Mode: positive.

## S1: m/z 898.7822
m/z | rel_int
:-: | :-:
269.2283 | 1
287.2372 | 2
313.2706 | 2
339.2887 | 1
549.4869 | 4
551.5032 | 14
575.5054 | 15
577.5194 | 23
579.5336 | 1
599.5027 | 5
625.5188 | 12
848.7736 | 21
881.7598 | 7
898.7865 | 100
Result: Ion formula C57H104NO6+; adduct and structure open. Class: Glycerolipids. RT = 620 s.
Peaks: 269.2283 C20H29+ | 287.2372 C20H31O+ | 339.2887 C21H39O3+ | 549.4869 C35H65O4+ | 551.5032 C35H67O4+ | 575.5054 C37H67O4+ | 577.5194 C37H69O4+ | 579.5336 C37H71O4+ | 599.5027 C39H67O4+ | 625.5188 C41H69O4+ | 848.7736 C53H102NO6+ (C4H2 lost) | 881.7598 C57H101O6+ (NH3 lost) | 898.7865 precursor

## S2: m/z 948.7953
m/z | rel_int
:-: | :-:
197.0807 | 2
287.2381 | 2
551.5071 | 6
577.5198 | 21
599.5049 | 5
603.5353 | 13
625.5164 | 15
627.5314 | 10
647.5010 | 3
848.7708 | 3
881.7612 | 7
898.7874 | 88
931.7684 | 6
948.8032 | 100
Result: Ion formula C61H106NO6+; adduct and structure open. Class: Glycerolipids. RT = 620 s.
Peaks: 577.5198 C37H69O4+ | 599.5049 C39H67O4+ | 603.5353 C39H71O4+ | 625.5164 C41H69O4+ | 881.7612 C57H101O6+ (C4H5N lost) | 898.7874 C57H104NO6+ (C4H2 lost) | 948.8032 precursor

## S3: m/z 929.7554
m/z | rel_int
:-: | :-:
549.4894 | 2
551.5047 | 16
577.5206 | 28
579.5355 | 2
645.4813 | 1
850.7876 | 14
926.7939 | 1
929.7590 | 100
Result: Tentative composition C59H102NaO6+. RT = 631 s

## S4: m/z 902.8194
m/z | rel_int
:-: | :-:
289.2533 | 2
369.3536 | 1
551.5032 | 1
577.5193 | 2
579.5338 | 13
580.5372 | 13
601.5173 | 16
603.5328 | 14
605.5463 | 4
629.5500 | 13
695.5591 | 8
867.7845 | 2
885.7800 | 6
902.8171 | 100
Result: Ion formula C57H108NO6+; adduct and structure open. Class: Glycerolipids. RT = 639 s.
Peaks: 289.2533 C20H33O+ | 369.3536 C27H45+ | 551.5032 C35H67O4+ | 577.5193 C37H69O4+ | 579.5338 C37H71O4+ | 601.5173 C39H69O4+ | 603.5328 C39H71O4+ | 629.5500 C41H73O4+ | 867.7845 C57H103O5+ (H2O + NH3 lost) | 902.8171 precursor

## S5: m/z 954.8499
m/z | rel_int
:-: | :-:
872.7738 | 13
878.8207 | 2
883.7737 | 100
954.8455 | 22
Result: Tentative composition C61H112NO6+. RT = 647 s.
Peaks: 872.7738 C55H102NO6+ (C6H10 lost) | 883.7737 C57H103O6+ (C4H9N lost) | 954.8455 precursor

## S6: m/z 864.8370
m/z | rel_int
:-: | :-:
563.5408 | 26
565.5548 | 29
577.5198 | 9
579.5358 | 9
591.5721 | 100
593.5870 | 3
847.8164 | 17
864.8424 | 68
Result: Tentative composition C55H110NO5+. RT = 667 s.
Peaks: 563.5408 C37H71O3+ | 565.5548 C37H73O3+ | 579.5358 C37H71O4+ | 591.5721 C39H75O3+ | 847.8164 C55H107O5+ (NH3 lost) | 864.8424 precursor

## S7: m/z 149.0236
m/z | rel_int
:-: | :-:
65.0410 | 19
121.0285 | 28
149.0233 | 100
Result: Ion formula C8H5O3+; adduct and structure open. RT = 802 s.
Peaks: 121.0285 C7H5O2+ (CO lost) | 149.0233 precursor

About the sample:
Organism or sample type: Mus musculus
Material: retinal tissue
Method: QTOF positive mode
Sex: male
Time: 1 year old
Data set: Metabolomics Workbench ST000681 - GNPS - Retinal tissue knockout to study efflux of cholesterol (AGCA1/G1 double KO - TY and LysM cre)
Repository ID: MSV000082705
